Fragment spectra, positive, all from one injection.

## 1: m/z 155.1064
55.0547:12[C4H7+] 59.0496:6[C3H7O+ (loss of C6H8O)] 67.0546:100[C5H7+ (loss of C4H8O2)] 71.0494:6[C4H7O+ (loss of C5H8O)] 81.0700:16[C6H9+ (loss of C3H6O2)] 83.0857:8[C6H11+ (loss of C3H4O2)] 91.0542:5[C7H7+ (loss of C2H8O2)] 95.0855:8[C7H11+ (loss of C2H4O2)] 109.1012:35[C8H13+ (loss of CH2O2)] 113.9637:9
Annotation: Composition C9H15O2+; not identified further. Elutes at 3.1 min.

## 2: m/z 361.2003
67.0546:15[C5H7+] 81.0701:16[C6H9+] 93.0700:12[C7H9+] 95.0492:10[C6H7O+] 95.0856:17[C7H11+] 109.1013:11[C8H13+] 119.0857:9[C9H11+] 289.1795:11[C18H25O3+ (loss of C3H4O2)] 307.1894:10[C18H27O4+ (loss of C3H2O)] 361.2003:100[precursor]
Annotation: Composition C21H29O5+; not identified further. Elutes at 2.8 min.
Chance of each structure for C21H28O5 [M+H]+: Cortisone, CC12CCC(=O)C=C1CCC1C2C(=O)CC2(C)C1CCC2(O)C(=O)CO 0.17; Aldosterone, CC12CCC(=O)C=C1CCC1C2C(O)CC2(C=O)C(C(=O)CO)CCC12 0.05; something else 0.78

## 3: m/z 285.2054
71.0858:42[C5H11+] 79.0544:26[C6H7+] 91.0543:30[C7H7+] 95.0855:35[C7H11+] 99.0805:47[C6H11O+] 107.0855:100[C8H11+] 119.0856:39[C9H11+] 133.1013:37[C10H13+] 141.1274:28[C9H17O+] 203.1796:73[C15H23+ (loss of CH6O4)]
Annotation: Likely formula C16H28O4 ([M+H]+, ion C16H29O4+). Elutes at 2.9 min.

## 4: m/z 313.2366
67.0545:69[C5H7+] 81.0700:77[C6H9+] 83.0856:50[C6H11+] 93.0698:57[C7H9+] 95.0855:60[C7H11+] 107.0855:47[C8H11+] 109.1011:62[C8H13+] 121.1011:48[C9H13+] 277.2155:100[C18H29O2+ (loss of 2 H2O)] 295.2259:43[C18H31O3+ (loss of H2O)]
Annotation: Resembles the [M+H-H2O]+ spectrum of FA 18:2;O3 (m/z 311.2217); the precursor differs by +H2. That gives C18H33O4+. Reads as two more hydrogens (a reduced form). Treat the relationship as a lead only. Elutes at 3.1 min.

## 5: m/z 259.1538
93.0699:15[C7H9+] 121.1012:60[C9H13+] 135.1168:20[C10H15+] 139.1118:33[C9H15O+] 145.1013:18[C11H13+] 163.1118:41[C11H15O+ (loss of C2H8O4)] 181.1223:17[C11H17O2+ (loss of C2H6O3)] 191.1067:14[C12H15O2+ (loss of CH8O3)] 227.1279:32[C12H19O4+ (loss of CH4O)] 245.1383:100[C12H21O5+ (loss of CH2)]
Annotation: Likely formula C13H22O5 ([M+H]+, ion C13H23O5+). Elutes at 3.0 min.

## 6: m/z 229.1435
57.0340:13[C3H5O+] 67.0546:60[C5H7+] 81.0700:9[C6H9+] 83.0857:7[C6H11+] 109.1012:100[C8H13+] 119.0856:13[C9H11+] 137.0962:8[C9H13O+ (loss of C3H8O3)] 155.1067:11[C9H15O2+ (loss of C3H6O2)] 173.1173:27[C9H17O3+ (loss of C3H4O)] 229.1425:38[precursor]
Annotation: Composition C12H21O4+; not identified further. Elutes at 2.9 min.

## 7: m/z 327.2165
67.0546:58[C5H7+] 79.0544:37[C6H7+] 81.0700:61[C6H9+] 93.0700:45[C7H9+] 95.0856:100[C7H11+] 97.0649:88[C6H9O+] 107.0855:36[C8H11+] 133.1012:34[C10H13+] 291.1951:82[C18H27O3+ (loss of 2 H2O)] 309.2052:34[C18H29O4+ (loss of H2O)]
Annotation: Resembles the [M+H-H2O]+ spectrum of FA 18:2;O3 (m/z 311.2217); the precursor differs by +O. Ion formula C18H31O5+. Likely change: an extra oxygen (hydroxylated or oxidized form). Treat the relationship as a lead only. Elutes at 3.0 min.

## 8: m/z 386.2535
67.0546:75[C5H7+] 69.0702:75[C5H9+] 79.0544:64[C6H7+] 81.0700:100[C6H9+] 91.0542:56[C7H7+] 93.0700:76[C7H9+] 95.0856:80[C7H11+] 97.0649:74[C6H9O+] 105.0700:58[C8H9+] 119.0856:64[C9H11+]
Annotation: Likely formula C20H32O6 ([M+NH4]+, ion C20H36NO6+). Elutes at 3.0 min.

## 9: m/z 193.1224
91.0543:26[C7H7+] 93.0700:16[C7H9+] 105.0700:29[C8H9+ (loss of C4H8O2)] 119.0857:22[C9H11+ (loss of C3H6O2)] 133.1013:100[C10H13+ (loss of C2H4O2)] 135.0441:13[C8H7O2+ (loss of C4H10)] 135.1169:18[C10H15+ (loss of C2H2O2)] 147.1170:29[C11H15+ (loss of CH2O2)] 175.1124:16[C12H15O+ (loss of H2O)] 193.1225:31[precursor]
Annotation: Composition C12H17O2+; not identified further. Elutes at 2.9 min.

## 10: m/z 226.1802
67.0545:29[C5H7+] 81.0700:52[C6H9+] 83.0856:40[C6H11+] 93.0699:31[C7H9+] 95.0855:42[C7H11+] 107.0855:35[C8H11+] 121.1012:34[C9H13+] 163.1482:35[C12H19+ (loss of CH5NO2)] 180.1747:77[C12H22N+ (loss of CH2O2)] 226.1806:100[precursor]
Annotation: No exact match. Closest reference: FA 13:1;O2 ([M+H-H2O]+ 227.1642), shifted by -0.9840 (+HN -O). That gives C13H24NO2+. The formula is firmer than the structure. Elutes at 3.0 min.

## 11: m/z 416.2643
67.0546:100[C5H7+] 79.0544:65[C6H7+] 81.0700:71[C6H9+] 93.0699:73[C7H9+] 95.0855:84[C7H11+] 107.0492:70[C7H7O+] 109.1012:80[C8H13+] 229.1425:62[C12H21O4+] 289.1796:63[C18H25O3+] 381.1907:64
Annotation: Likely formula C21H34O7 ([M+NH4]+, ion C21H38NO7+). Elutes at 3.1 min.

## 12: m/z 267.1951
67.0546:56[C5H7+] 81.0700:76[C6H9+] 95.0855:59[C7H11+] 105.0699:58[C8H9+] 109.1012:81[C8H13+] 119.0856:56[C9H11+] 121.1012:59[C9H13+] 133.1013:56[C10H13+] 189.1274:63 249.1848:100[C16H25O2+ (loss of H2O)]
Annotation: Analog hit: FA 18:2;O3 | [M+H-2H2O]+ | delta -26.0157 | -C2H2. That gives C16H27O3+. The link is tentative. Elutes at 3.1 min.

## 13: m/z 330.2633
67.0545:57[C5H7+] 81.0700:68[C6H9+] 93.0699:45[C7H9+] 95.0855:66[C7H11+] 109.1012:82[C8H13+] 121.1011:38[C9H13+] 155.1067:46[C9H15O2+] 173.1174:100[C9H17O3+] 277.2157:61[C18H29O2+ (loss of 2 H2O + NH3)] 293.2105:42
Annotation: Likely formula C18H32O4 ([M+NH4]+, ion C18H36NO4+). Elutes at 3.1 min.

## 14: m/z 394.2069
59.0496:6[C3H7O+] 69.0338:100[C4H5O+] 87.0441:25[C4H7O2+] 101.0597:16[C5H9O2+] 119.0703:15[C5H11O3+] 155.0703:29[C8H11O3+] 173.0809:13[C8H13O4+] 187.0966:5[C9H15O4+] 205.1071:12[C9H17O5+] 259.1175:5[C12H19O6+]
Annotation: Likely formula C17H28O9 ([M+NH4]+, ion C17H32NO9+). Class: Carboxylic acids and derivatives. Elutes at 3.1 min.
Chance of each structure for C17H28O9 [M+NH4]+: COC(=O)CC(C)OC(=O)CC(C)OC(=O)CC(C)OC(=O)CC(C)O (in silico) 0.18; something else 0.82

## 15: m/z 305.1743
67.0546:90[C5H7+] 69.0703:83[C5H9+] 79.0545:81[C6H7+] 81.0701:71[C6H9+] 91.0543:66[C7H7+] 93.0700:95[C7H9+] 105.0700:65[C8H9+] 161.0963:66[C11H13O+] 287.1639:81[C18H23O3+ (loss of H2O)] 305.1741:100[precursor]
Annotation: Composition C18H25O4+; not identified further. Elutes at 2.8 min.

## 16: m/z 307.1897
69.0710:25 81.0709:14[C6H9+] 101.0597:15[C5H9O2+] 111.0441:19[C6H7O2+] 145.1012:14[C11H13+] 173.0962:16[C12H13O+] 233.1174:23[C14H17O3+ (loss of C4H10O)] 271.1689:25[C18H23O2+ (loss of 2 H2O)] 289.1794:100[C18H25O3+ (loss of H2O)] 307.1895:37[precursor]
Annotation: Composition C18H27O4+; not identified further. Elutes at 3.0 min.
Chance of each structure for C18H26O4 [M+H]+: CCC=CCC1=C(C=CC(O)CCCCC(=O)O)CCC1=O 0.21; CCC=CCC1=C(C=CC(O)CCCCC(=O)O)C(=O)CC1 0.10; CCC=CCC(O)C=CC1=C(CCCCC(=O)O)CCC1=O 0.05; something else 0.64

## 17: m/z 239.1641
55.0547:39[C4H7+] 67.0545:35[C5H7+] 81.0700:59[C6H9+] 83.0857:93[C6H11+] 95.0855:40[C7H11+] 105.0700:39[C8H9+] 109.0649:100[C7H9O+] 119.0856:43[C9H11+] 137.0598:85[C8H9O2+] 221.1538:52[C14H21O2+ (loss of H2O)]
Annotation: Likely formula C14H22O3 ([M+H]+, ion C14H23O3+). Elutes at 3.0 min.

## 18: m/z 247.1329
67.0546:38[C5H7+] 109.1012:58[C8H13+] 119.0855:28[C9H11+] 137.0961:17[C9H13O+] 147.0805:22[C10H11O+] 165.0911:18[C10H13O2+ (loss of C5H6O)] 173.1179:19 187.1115:22[C13H15O+ (loss of C2H4O2)] 229.1231:35[C15H17O2+ (loss of H2O)] 247.1336:100[precursor]
Annotation: Composition C15H19O3+; not identified further. Elutes at 2.9 min.

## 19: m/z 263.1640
69.0703:100[C5H9+] 79.0545:50[C6H7+] 81.0701:51[C6H9+] 91.0543:57[C7H7+] 93.0700:62[C7H9+] 105.0701:85[C8H9+] 111.0442:64[C6H7O2+] 119.0857:48[C9H11+] 151.0756:48[C9H11O2+] 263.1638:59[precursor]
Annotation: Composition C16H23O3+; not identified further. Elutes at 2.8 min.

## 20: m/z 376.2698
67.0546:47[C5H7+] 81.0701:72[C6H9+] 93.0700:44[C7H9+] 95.0856:40[C7H11+] 97.0649:100[C6H9O+] 99.0805:44[C6H11O+] 109.0649:50[C7H9O+] 173.1173:44[C9H17O3+] 291.1951:58[C18H27O3+ (loss of CH11NO3)] 323.2216:68[C19H31O4+ (loss of 2 H2O + NH3)]
Annotation: Likely formula C19H34O6 ([M+NH4]+, ion C19H38NO6+). Elutes at 2.9 min.

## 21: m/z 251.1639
67.0546:59[C5H7+] 81.0701:81[C6H9+] 93.0700:45[C7H9+] 95.0856:77[C7H11+] 105.0699:41[C8H9+] 107.0856:40[C8H11+] 109.0649:100[C7H9O+] 131.0857:54[C10H11+] 233.1536:60[C15H21O2+ (loss of H2O)] 251.1644:100[precursor]
Annotation: Composition C15H23O3+; not identified further. Elutes at 3.1 min.

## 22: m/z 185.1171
55.0547:72[C4H7+] 67.0545:17[C5H7+] 69.0702:16[C5H9+] 79.0544:24[C6H7+] 81.0700:18[C6H9+] 83.0856:49[C6H11+] 93.0699:15[C7H9+ (loss of C3H8O3)] 97.1012:100[C7H13+ (loss of C3H4O3)] 107.0855:34[C8H11+ (loss of C2H6O3)] 125.0961:48[C8H13O+ (loss of C2H4O2)]
Annotation: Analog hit: Azelaic acid | O=C(O)CCCCCCCC(=O)O | [M+H-H2O]+ | delta +14.0157 | +CH2. Ion formula C10H17O3+. Likely change: one more CH2 (methylated form or homolog). The link is tentative. Elutes at 2.9 min.

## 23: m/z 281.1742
67.0546:77[C5H7+] 79.0544:100[C6H7+] 81.0701:95[C6H9+] 91.0543:59[C7H7+] 93.0699:97[C7H9+] 95.0855:77[C7H11+] 105.0699:63[C8H9+] 107.0856:55[C8H11+] 147.1169:58[C11H15+] 281.1736:61[precursor]
Annotation: Composition C16H25O4+; not identified further. Elutes at 3.1 min.

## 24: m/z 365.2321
67.0546:48[C5H7+] 79.0544:37[C6H7+] 81.0701:63[C6H9+] 93.0700:42[C7H9+] 95.0856:43[C7H11+] 105.0699:38[C8H9+] 107.0856:36[C8H11+] 119.0856:40[C9H11+] 273.1846:71[C18H25O2+ (loss of C3H8O3)] 365.2330:100[precursor]
Annotation: Composition C21H33O5+; not identified further. Elutes at 3.0 min.

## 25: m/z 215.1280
67.0546:5[C5H7+] 79.0544:65[C6H7+] 81.0701:8[C6H9+] 93.0700:20[C7H9+] 95.0856:52[C7H11+] 105.0699:10[C8H9+] 111.0805:5[C7H11O+] 123.0805:100[C8H11O+ (loss of C3H8O3)] 151.0755:53[C9H11O2+ (loss of C2H8O2)] 155.1067:9[C9H15O2+ (loss of C2H4O2)]
Annotation: Likely formula C11H18O4 ([M+H]+, ion C11H19O4+). Elutes at 2.9 min.

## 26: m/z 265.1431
67.0546:74[C5H7+] 81.0701:78[C6H9+] 83.0493:76[C5H7O+] 91.0543:70[C7H7+] 93.0700:69[C7H9+] 95.0856:68[C7H11+] 109.0650:100[C7H9O+] 123.0805:73[C8H11O+] 247.1331:80[C15H19O3+ (loss of H2O)] 265.1431:88[precursor]
Annotation: Composition C15H21O4+; not identified further. Elutes at 2.8 min.

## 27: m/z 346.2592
67.0546:34[C5H7+] 81.0701:35[C6H9+] 93.0700:23[C7H9+] 95.0856:25[C7H11+] 107.0856:38[C8H11+] 109.1013:48[C8H13+] 155.1068:41[C9H15O2+] 173.1175:100[C9H17O3+] 195.1381:25 275.2003:61[C18H27O2+ (loss of H9NO3)]
Annotation: Likely formula C18H32O5 ([M+NH4]+, ion C18H36NO5+). Class: Fatty Acyls. Elutes at 2.9 min.

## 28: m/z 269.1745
67.0546:70[C5H7+] 79.0545:36[C6H7+] 81.0701:100[C6H9+] 93.0700:81[C7H9+] 95.0856:42[C7H11+] 107.0856:45[C8H11+] 149.1326:58[C11H17+] 159.1171:49[C12H15+] 177.1276:30[C12H17O+ (loss of C3H8O3)] 269.1753:62[precursor]
Annotation: Composition C15H25O4+; not identified further. Elutes at 2.9 min.

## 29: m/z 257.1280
67.0545:9[C5H7+] 81.0701:10[C6H9+] 110.0602:9[C6H8NO+] 200.0941:9[C12H12N2O+•] 212.1072:17[C14H14NO+ (loss of CH3NO)] 228.0891:37[C13H12N2O2+•] 229.0979:34[C13H13N2O2+ (loss of C2H4)] 229.1335:62[C14H17N2O+ (loss of CO)] 242.1050:46[C14H14N2O2+•] 257.1287:100[precursor]
Annotation: Composition C15H17N2O2+; not identified further. Elutes at 3.0 min.

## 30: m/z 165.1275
67.0546:19[C5H7+ (loss of C6H10O)] 69.0339:28[C4H5O+ (loss of C7H12)] 81.0701:35[C6H9+ (loss of C5H8O)] 91.0543:27[C7H7+ (loss of C4H10O)] 93.0700:25[C7H9+ (loss of C4H8O)] 105.0700:45[C8H9+ (loss of C3H8O)] 119.0857:51[C9H11+ (loss of C2H6O)] 121.1013:39[C9H13+ (loss of C2H4O)] 147.1170:71[C11H15+ (loss of H2O)] 165.1276:100[precursor]
Annotation: Composition C11H17O+; not identified further. Class: Organooxygen compounds. Elutes at 2.9 min.

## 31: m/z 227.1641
67.0546:34[C5H7+] 71.0494:47[C4H7O+] 81.0700:40[C6H9+] 93.0699:30[C7H9+] 97.0648:97[C6H9O+] 97.1012:40[C7H13+] 107.0855:31[C8H11+] 125.0962:36[C8H13O+] 195.1380:53[C12H19O2+ (loss of CH4O)] 227.1639:100[precursor]
Annotation: Composition C13H23O3+; not identified further. Elutes at 3.0 min.

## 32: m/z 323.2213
67.0545:34[C5H7+] 79.0544:36[C6H7+] 81.0700:100[C6H9+] 93.0699:44[C7H9+] 99.0804:48[C6H11O+] 107.0855:39[C8H11+] 109.0648:77[C7H9O+] 273.1847:35 291.1951:42 305.1744:41
Annotation: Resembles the [M+H-H2O]+ spectrum of FA 18:3;O2 (m/z 293.2111); the precursor differs by +CH2O. Ion formula C19H31O4+. The scaffold is a hypothesis. Elutes at 3.0 min.

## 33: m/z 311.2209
67.0545:30[C5H7+] 81.0700:42[C6H9+] 93.0699:30[C7H9+] 95.0855:40[C7H11+] 107.0855:51[C8H11+] 123.0804:33[C8H11O+] 125.0961:25[C8H13O+] 133.1012:26[C10H13+] 275.2000:100[C18H27O2+ (loss of 2 H2O)] 293.2105:60[C18H29O3+ (loss of H2O)]
Annotation: Composition C18H31O4+; not identified further. Class: Fatty Acyls. Elutes at 3.1 min.

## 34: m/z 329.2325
67.0546:66[C5H7+] 81.0701:91[C6H9+] 93.0700:72[C7H9+] 95.0856:80[C7H11+] 99.0805:63[C6H11O+] 107.0855:60[C8H11+] 141.1275:75[C9H17O+] 161.0962:62[C11H13O+] 275.2004:100[C18H27O2+ (loss of 3 H2O)] 293.2106:79[C18H29O3+ (loss of 2 H2O)]
Annotation: Composition C18H33O5+; not identified further. Elutes at 2.9 min.

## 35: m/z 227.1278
67.0545:8[C5H7+] 79.0544:12[C6H7+] 81.0700:17[C6H9+] 93.0699:22[C7H9+] 107.0855:13[C8H11+] 121.1012:32[C9H13+] 131.0855:30[C10H11+ (loss of C2H8O4)] 149.0962:83[C10H13O+ (loss of C2H6O3)] 167.1065:13[C10H15O2+ (loss of C2H4O2)] 213.1121:100[C11H17O4+ (loss of CH2)]
Annotation: Likely formula C12H18O4 ([M+H]+, ion C12H19O4+). Elutes at 3.1 min.

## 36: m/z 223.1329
67.0546:31[C5H7+] 79.0544:23[C6H7+] 81.0700:24[C6H9+] 91.0542:30[C7H7+] 93.0700:21[C7H9+] 95.0492:35[C6H7O+] 95.0855:23[C7H11+] 131.0856:27[C10H11+ (loss of C3H8O3)] 145.1013:54[C11H13+ (loss of C2H6O3)] 223.1326:100[precursor]
Annotation: Composition C13H19O3+; not identified further. Elutes at 3.0 min.

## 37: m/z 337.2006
67.0546:49[C5H7+] 69.0702:36[C5H9+] 79.0544:40[C6H7+] 81.0700:60[C6H9+] 93.0698:45[C7H9+] 95.0491:37[C6H7O+] 95.0855:43[C7H11+] 107.0855:38[C8H11+] 109.0648:38[C7H9O+] 337.1987:100[precursor]
Annotation: Composition C19H29O5+; not identified further. Elutes at 3.0 min.

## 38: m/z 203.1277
55.0547:19[C4H7+] 67.0546:8[C5H7+] 79.0544:8[C6H7+] 83.0857:22[C6H11+] 97.1012:78[C7H13+] 107.0855:28[C8H11+ (loss of C2H8O4)] 125.0962:100[C8H13O+ (loss of C2H6O3)] 135.0804:19[C9H11O+ (loss of CH8O3)] 153.0911:14[C9H13O2+ (loss of CH6O2)] 203.1273:28[precursor]
Annotation: Likely formula C10H18O4 ([M+H]+, ion C10H19O4+). Elutes at 2.9 min.
Chance of each structure for C10H18O4 [M+H]+: COC(=O)CCCCCCCC(=O)O 0.59; Sebacic acid, O=C(O)CCCCCCCCC(=O)O 0.09; something else 0.32

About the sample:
Source given for the study: environmental samples
Instrument: Q Exactive
Preparation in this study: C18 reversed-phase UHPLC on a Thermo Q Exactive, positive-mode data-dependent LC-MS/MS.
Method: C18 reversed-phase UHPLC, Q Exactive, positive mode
Project: EMP 500 Metabolomics
Accession: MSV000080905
